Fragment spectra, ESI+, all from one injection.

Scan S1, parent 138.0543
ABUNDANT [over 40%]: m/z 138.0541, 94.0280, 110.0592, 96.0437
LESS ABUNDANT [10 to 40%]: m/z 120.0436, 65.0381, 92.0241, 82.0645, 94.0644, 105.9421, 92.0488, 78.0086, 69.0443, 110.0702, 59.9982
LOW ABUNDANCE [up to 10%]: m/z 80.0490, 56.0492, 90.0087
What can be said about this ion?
Ion formula C7H8NO2+; adduct and structure open. (p = 0.99). Observed at 17.7 min.
Assigned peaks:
138.0541 C7H8NO2+ precursor
120.0436 C7H6NO+ loss of H2O
110.0592 C6H8NO+ loss of CO
96.0437 C5H6NO+ loss of C2H2O
94.0644 C6H8N+ loss of CO2
94.0280 C5H4NO+ loss of C2H4O
92.0488 C6H6N+ loss of CH2O2
92.0241 C6H4O+•
82.0645 C5H8N+ loss of C2O2
80.0490 C5H6N+ loss of C2H2O2
65.0381 C5H5+ loss of C2H3NO2
56.0492 C3H6N+ loss of C4H2O2

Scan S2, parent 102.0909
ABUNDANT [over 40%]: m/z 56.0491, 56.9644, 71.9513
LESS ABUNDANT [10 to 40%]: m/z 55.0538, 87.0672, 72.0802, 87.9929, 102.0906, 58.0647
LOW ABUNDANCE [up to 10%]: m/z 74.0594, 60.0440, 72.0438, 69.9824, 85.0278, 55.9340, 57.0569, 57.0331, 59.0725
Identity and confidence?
Ion formula C5H12NO+; adduct and structure open. Possibly formed in the source. (p = 1.00). Observed at 17.8 min.
Assigned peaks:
102.0906 C5H12NO+ precursor
74.0594 C3H8NO+ loss of C2H4
72.0802 C4H10N+ loss of CH2O
72.0438 C3H6NO+ loss of C2H6
60.0440 C2H6NO+ loss of C3H6
58.0647 C3H8N+ loss of C2H4O
56.0491 C3H6N+ loss of C2H6O
55.0538 C4H7+ loss of CH5NO

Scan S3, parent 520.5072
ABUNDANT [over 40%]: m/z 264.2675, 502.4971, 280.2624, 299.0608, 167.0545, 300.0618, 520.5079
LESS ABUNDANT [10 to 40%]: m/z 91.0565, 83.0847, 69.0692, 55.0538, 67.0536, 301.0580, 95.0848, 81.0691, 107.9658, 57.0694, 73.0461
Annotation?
Lipid: Cer 18:1;O2/16:0 (C34H67NO3, [M+H-H2O]+). Observed at 17.8 min.
Assigned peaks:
520.5079 C34H66NO2+ precursor
264.2675 C18H34N+
95.0848 C7H11+
83.0847 C6H11+
81.0691 C6H9+
69.0692 C5H9+
67.0536 C5H7+
57.0694 C4H9+
55.0538 C4H7+

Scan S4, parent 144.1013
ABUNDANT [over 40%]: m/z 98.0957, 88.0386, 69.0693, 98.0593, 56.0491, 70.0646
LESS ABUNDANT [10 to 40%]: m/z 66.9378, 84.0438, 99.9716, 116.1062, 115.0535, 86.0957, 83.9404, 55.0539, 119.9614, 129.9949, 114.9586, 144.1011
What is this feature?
Ion formula C7H14NO2+; adduct and structure open. (p = 0.99). Observed at 17.8 min.
Assigned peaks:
144.1011 C7H14NO2+ precursor
116.1062 C6H14NO+ loss of CO
98.0957 C6H12N+ loss of CH2O2
98.0593 C5H8NO+ loss of C2H6O
88.0386 C3H6NO2+ loss of C4H8
86.0957 C5H12N+ loss of C2H2O2
84.0438 C4H6NO+ loss of C3H8O
70.0646 C4H8N+ loss of C3H6O2
69.0693 C5H9+ loss of C2H5NO2
56.0491 C3H6N+ loss of C4H8O2
55.0539 C4H7+ loss of C3H7NO2

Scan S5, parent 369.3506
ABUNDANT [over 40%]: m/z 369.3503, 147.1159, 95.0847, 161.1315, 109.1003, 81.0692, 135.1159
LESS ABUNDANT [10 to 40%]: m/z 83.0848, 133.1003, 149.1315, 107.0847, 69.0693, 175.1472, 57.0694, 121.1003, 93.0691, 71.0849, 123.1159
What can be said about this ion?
Ion formula C27H45+; adduct and structure open. Likely class: Steroids and steroid derivatives. (p = 1.00). Observed at 17.8 min.
Assigned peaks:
369.3503 C27H45+ precursor
175.1472 C13H19+ loss of C14H26
161.1315 C12H17+
149.1315 C11H17+
147.1159 C11H15+
135.1159 C10H15+
133.1003 C10H13+
123.1159 C9H15+
121.1003 C9H13+
109.1003 C8H13+
107.0847 C8H11+
95.0847 C7H11+
93.0691 C7H9+
83.0848 C6H11+
81.0692 C6H9+
71.0849 C5H11+
69.0693 C5H9+
57.0694 C4H9+

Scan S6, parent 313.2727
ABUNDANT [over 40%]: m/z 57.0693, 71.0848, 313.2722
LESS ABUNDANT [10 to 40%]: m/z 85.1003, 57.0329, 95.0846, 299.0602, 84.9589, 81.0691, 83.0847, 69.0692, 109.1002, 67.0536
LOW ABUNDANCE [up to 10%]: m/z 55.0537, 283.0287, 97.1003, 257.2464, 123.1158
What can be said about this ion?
Lipid MG 16:0 (C19H38O4, [M+H-H2O]+); chains and positions are not fixed. (p = 0.90). Observed at 17.8 min.
Assigned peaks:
313.2722 C19H37O3+ precursor
257.2464 C16H33O2+ loss of C3H4O
123.1158 C9H15+ loss of C10H22O3
109.1002 C8H13+
97.1003 C7H13+
95.0846 C7H11+
85.1003 C6H13+
83.0847 C6H11+
81.0691 C6H9+
71.0848 C5H11+
69.0692 C5H9+
67.0536 C5H7+
57.0693 C4H9+
57.0329 C3H5O+
55.0537 C4H7+

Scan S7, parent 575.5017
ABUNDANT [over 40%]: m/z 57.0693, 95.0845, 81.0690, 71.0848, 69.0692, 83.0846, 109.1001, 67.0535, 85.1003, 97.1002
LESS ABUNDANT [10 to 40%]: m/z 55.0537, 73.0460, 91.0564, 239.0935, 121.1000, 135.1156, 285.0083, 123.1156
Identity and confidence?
Likely formula C37H68O5 ([M+H-H2O]+, ion C37H67O4+). Likely class: Glycerolipids. (p = 0.91). Observed at 17.8 min.
Assigned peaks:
135.1156 C10H15+
123.1156 C9H15+
121.1000 C9H13+
109.1001 C8H13+
97.1002 C7H13+
95.0845 C7H11+
85.1003 C6H13+
83.0846 C6H11+
81.0690 C6H9+
71.0848 C5H11+
69.0692 C5H9+
67.0535 C5H7+
57.0693 C4H9+
55.0537 C4H7+

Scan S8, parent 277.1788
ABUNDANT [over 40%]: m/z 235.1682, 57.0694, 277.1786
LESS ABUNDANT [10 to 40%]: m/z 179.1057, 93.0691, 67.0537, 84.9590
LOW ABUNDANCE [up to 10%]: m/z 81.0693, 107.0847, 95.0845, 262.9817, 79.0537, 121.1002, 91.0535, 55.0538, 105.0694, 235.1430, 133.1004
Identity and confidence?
Ion formula C17H25O3+; adduct and structure open. (p = 1.00). Observed at 17.9 min.
Assigned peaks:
277.1786 C17H25O3+ precursor
235.1682 C15H23O2+ loss of C2H2O
179.1057 C11H15O2+ loss of C6H10O
133.1004 C10H13+ loss of C7H12O3
121.1002 C9H13+ loss of C8H12O3
107.0847 C8H11+ loss of C9H14O3
105.0694 C8H9+ loss of C9H16O3
95.0845 C7H11+ loss of C10H14O3
93.0691 C7H9+ loss of C10H16O3
91.0535 C7H7+ loss of C10H18O3
81.0693 C6H9+ loss of C11H16O3
79.0537 C6H7+ loss of C11H18O3
67.0537 C5H7+
57.0694 C4H9+
55.0538 C4H7+

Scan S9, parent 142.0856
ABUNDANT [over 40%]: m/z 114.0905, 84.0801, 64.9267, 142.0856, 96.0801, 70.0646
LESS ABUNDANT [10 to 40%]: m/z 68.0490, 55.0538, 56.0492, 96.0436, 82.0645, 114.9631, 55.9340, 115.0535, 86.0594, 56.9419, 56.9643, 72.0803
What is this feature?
Ion formula C7H12NO2+; adduct and structure open. (p = 0.99). Observed at 17.9 min.
Assigned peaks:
142.0856 C7H12NO2+ precursor
114.0905 C6H12NO+ loss of CO
96.0801 C6H10N+ loss of CH2O2
96.0436 C5H6NO+ loss of C2H6O
86.0594 C4H8NO+ loss of C3H4O
84.0801 C5H10N+ loss of C2H2O2
82.0645 C5H8N+ loss of C2H4O2
72.0803 C4H10N+ loss of C3H2O2
70.0646 C4H8N+ loss of C3H4O2
68.0490 C4H6N+ loss of C3H6O2
56.0492 C3H6N+ loss of C4H6O2
55.0538 C4H7+ loss of C3H5NO2

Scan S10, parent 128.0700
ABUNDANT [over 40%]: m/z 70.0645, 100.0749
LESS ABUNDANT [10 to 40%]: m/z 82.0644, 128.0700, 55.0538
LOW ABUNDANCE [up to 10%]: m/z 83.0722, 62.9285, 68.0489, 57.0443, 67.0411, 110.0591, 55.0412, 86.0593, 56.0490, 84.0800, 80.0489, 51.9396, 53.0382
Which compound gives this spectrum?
Ion formula C6H10NO2+; adduct and structure open. (p = 0.99). Observed at 17.9 min.
Assigned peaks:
128.0700 C6H10NO2+ precursor
100.0749 C5H10NO+ loss of CO
82.0644 C5H8N+ loss of CH2O2
70.0645 C4H8N+ loss of C2H2O2
55.0538 C4H7+ loss of C2H3NO2

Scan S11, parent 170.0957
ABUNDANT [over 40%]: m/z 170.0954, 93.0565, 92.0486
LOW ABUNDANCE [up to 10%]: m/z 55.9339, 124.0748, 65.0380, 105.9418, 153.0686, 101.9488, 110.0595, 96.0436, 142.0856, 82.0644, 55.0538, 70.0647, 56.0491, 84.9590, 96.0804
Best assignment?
Ion formula C12H12N+; adduct and structure open. Likely class: Benzene and substituted derivatives. (p = 1.00). Observed at 17.9 min.
Assigned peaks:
170.0954 C12H12N+ precursor
153.0686 C12H9+ loss of NH3
93.0565 C6H7N+•
92.0486 C6H6N+ loss of C6H6
82.0644 C5H8N+ loss of C7H4
70.0647 C4H8N+ loss of C8H4
65.0380 C5H5+ loss of C7H7N
56.0491 C3H6N+ loss of C9H6
55.0538 C4H7+ loss of C8H5N

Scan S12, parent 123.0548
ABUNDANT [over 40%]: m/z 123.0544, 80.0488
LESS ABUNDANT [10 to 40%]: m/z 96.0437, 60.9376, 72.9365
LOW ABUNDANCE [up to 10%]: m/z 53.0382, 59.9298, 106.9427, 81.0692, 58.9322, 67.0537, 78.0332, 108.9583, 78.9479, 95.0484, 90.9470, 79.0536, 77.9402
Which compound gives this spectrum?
Best structure, with high confidence: Nicotinamide, NC(=O)c1cccnc1 (C6H6N2O, [M+H]+). Likely class: Pyridines and derivatives. (p = 0.95). Observed at 17.9 min.
Assigned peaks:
123.0544 C6H7N2O+ precursor
96.0437 C5H6NO+ loss of HCN
80.0488 C5H6N+ loss of HNCO
78.0332 C5H4N+ loss of CH3NO
67.0537 C5H7+ loss of CN2O
53.0382 C4H5+ loss of C2H2N2O
Candidates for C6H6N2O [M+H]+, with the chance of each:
Nicotinamide, NC(=O)c1cccnc1 95%
other 5%

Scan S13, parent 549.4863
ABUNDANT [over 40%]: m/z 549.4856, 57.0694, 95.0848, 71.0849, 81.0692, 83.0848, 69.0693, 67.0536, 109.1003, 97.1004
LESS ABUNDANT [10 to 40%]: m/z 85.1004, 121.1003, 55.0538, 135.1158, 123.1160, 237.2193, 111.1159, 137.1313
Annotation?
Likely formula C35H66O5 ([M+H-H2O]+, ion C35H65O4+). Likely class: Glycerolipids. (p = 0.97). Observed at 17.9 min.
Assigned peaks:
549.4856 C35H65O4+ precursor
237.2193 C16H29O+
137.1313 C10H17+
135.1158 C10H15+
123.1160 C9H15+
121.1003 C9H13+
111.1159 C8H15+
109.1003 C8H13+
97.1004 C7H13+
95.0848 C7H11+
85.1004 C6H13+
83.0848 C6H11+
81.0692 C6H9+
71.0849 C5H11+
69.0693 C5H9+
67.0536 C5H7+
57.0694 C4H9+
55.0538 C4H7+

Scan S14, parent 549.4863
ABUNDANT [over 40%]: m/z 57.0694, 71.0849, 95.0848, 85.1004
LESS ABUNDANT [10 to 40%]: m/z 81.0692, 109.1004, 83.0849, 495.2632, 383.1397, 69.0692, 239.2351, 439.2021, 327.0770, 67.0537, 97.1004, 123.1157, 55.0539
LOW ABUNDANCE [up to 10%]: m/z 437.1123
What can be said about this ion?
Ion formula C35H65O4+; adduct and structure open. (p = 0.97). Observed at 17.9 min.
Assigned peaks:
239.2351 C16H31O+
123.1157 C9H15+
109.1004 C8H13+
97.1004 C7H13+
95.0848 C7H11+
85.1004 C6H13+
83.0849 C6H11+
81.0692 C6H9+
71.0849 C5H11+
69.0692 C5H9+
67.0537 C5H7+
57.0694 C4H9+
55.0539 C4H7+

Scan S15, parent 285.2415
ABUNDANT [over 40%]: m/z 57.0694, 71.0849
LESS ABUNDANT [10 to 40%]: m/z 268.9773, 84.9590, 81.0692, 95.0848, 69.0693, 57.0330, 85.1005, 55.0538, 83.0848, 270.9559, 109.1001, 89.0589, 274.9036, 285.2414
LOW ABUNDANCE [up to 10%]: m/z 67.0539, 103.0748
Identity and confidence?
Ion formula C17H33O3+; adduct and structure open. (p = 0.99). Observed at 17.9 min.
Assigned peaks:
285.2414 C17H33O3+ precursor
109.1001 C8H13+ loss of C9H20O3
103.0748 C5H11O2+ loss of C12H22O
95.0848 C7H11+ loss of C10H22O3
85.1005 C6H13+
83.0848 C6H11+
81.0692 C6H9+
71.0849 C5H11+
69.0693 C5H9+
67.0539 C5H7+
57.0694 C4H9+
57.0330 C3H5O+
55.0538 C4H7+

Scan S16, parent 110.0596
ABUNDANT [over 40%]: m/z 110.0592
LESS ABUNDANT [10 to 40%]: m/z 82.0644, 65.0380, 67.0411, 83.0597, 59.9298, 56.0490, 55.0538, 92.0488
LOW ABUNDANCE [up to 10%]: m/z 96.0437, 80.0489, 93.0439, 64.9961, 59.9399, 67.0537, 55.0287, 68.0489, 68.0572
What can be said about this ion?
Ion formula C6H8NO+; adduct and structure open. (p = 1.00). Observed at 17.9 min.
Assigned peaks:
110.0592 C6H8NO+ precursor
96.0437 C5H6NO+ loss of CH2
92.0488 C6H6N+ loss of H2O
82.0644 C5H8N+ loss of CO
80.0489 C5H6N+ loss of CH2O
68.0489 C4H6N+ loss of C2H2O
67.0537 C5H7+ loss of HNCO
65.0380 C5H5+ loss of CH3NO
56.0490 C3H6N+ loss of C3H2O
55.0538 C4H7+ loss of C2HNO

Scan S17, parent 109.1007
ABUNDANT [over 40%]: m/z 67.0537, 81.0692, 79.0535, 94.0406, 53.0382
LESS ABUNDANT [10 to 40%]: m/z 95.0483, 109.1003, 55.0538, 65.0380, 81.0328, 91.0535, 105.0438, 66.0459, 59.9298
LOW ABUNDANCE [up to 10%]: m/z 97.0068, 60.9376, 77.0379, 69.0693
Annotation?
Ion formula C8H13+; adduct and structure open. (p = 0.99). Observed at 17.9 min.
Assigned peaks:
109.1003 C8H13+ precursor
81.0692 C6H9+ loss of C2H4
79.0535 C6H7+ loss of C2H6
69.0693 C5H9+ loss of C3H4
67.0537 C5H7+ loss of C3H6
65.0380 C5H5+ loss of C3H8
55.0538 C4H7+ loss of C4H6
53.0382 C4H5+ loss of C4H8

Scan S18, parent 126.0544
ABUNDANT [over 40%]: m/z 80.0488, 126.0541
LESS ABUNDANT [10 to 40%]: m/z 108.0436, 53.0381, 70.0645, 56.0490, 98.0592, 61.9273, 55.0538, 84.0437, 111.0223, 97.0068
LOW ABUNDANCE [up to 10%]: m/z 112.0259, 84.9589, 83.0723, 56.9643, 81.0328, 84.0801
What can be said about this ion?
Likely formula C6H7NO2 ([M+H]+, ion C6H8NO2+). (p = 0.76). Observed at 18.0 min.
Assigned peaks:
126.0541 C6H8NO2+ precursor
108.0436 C6H6NO+ loss of H2O
98.0592 C5H8NO+ loss of CO
84.0437 C4H6NO+ loss of C2H2O
81.0328 C5H5O+ loss of CH3NO
80.0488 C5H6N+ loss of CH2O2
70.0645 C4H8N+ loss of C2O2
56.0490 C3H6N+ loss of C3H2O2
55.0538 C4H7+ loss of C2HNO2
53.0381 C4H5+ loss of C2H3NO2
Candidates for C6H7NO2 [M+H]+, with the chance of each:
4-Aminocatechol, Nc1ccc(O)c(O)c1 8%
4-iminocyclohexa-1,5-diene-1,3-diol, N=C1C=CC(O)=CC1O 4%
3-aminobenzene-1,2-diol, Nc1cccc(O)c1O 3%
other 85%

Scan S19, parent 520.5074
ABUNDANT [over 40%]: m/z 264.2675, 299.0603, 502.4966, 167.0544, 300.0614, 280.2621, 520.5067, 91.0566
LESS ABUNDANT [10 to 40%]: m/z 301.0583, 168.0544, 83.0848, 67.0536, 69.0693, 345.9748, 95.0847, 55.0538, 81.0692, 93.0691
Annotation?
ceramide; Cer 18:1;O2/16:0; C34H67NO3; [M+H-H2O]+. Observed at 18.0 min.
Assigned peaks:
520.5067 C34H66NO2+ precursor
280.2621 C18H34NO+
264.2675 C18H34N+
95.0847 C7H11+
93.0691 C7H9+
83.0848 C6H11+
81.0692 C6H9+
69.0693 C5H9+
67.0536 C5H7+
55.0538 C4H7+

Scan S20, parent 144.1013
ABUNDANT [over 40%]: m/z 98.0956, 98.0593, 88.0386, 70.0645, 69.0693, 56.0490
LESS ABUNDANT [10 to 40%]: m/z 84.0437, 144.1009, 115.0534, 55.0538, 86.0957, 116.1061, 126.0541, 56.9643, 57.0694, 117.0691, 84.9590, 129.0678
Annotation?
Ion formula C7H14NO2+; adduct and structure open. Possibly formed in the source. (p = 0.99). Observed at 18.0 min.
Assigned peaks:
144.1009 C7H14NO2+ precursor
116.1061 C6H14NO+ loss of CO
98.0956 C6H12N+ loss of CH2O2
98.0593 C5H8NO+ loss of C2H6O
88.0386 C3H6NO2+ loss of C4H8
86.0957 C5H12N+ loss of C2H2O2
84.0437 C4H6NO+ loss of C3H8O
70.0645 C4H8N+ loss of C3H6O2
69.0693 C5H9+ loss of C2H5NO2
57.0694 C4H9+ loss of C3H5NO2
56.0490 C3H6N+ loss of C4H8O2
55.0538 C4H7+ loss of C3H7NO2

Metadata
Organism: Homo sapiens
Instrument: Orbitrap Fusion Lumos
Preparation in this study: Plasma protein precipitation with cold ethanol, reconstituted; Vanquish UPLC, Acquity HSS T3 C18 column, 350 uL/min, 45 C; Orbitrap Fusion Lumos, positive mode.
Run details: extract: cold ethanol protein precipitation; material: plasma (NIST RM 8231 suite); group: suite 2 material B; method: C18 HSS T3, positive mode
Title: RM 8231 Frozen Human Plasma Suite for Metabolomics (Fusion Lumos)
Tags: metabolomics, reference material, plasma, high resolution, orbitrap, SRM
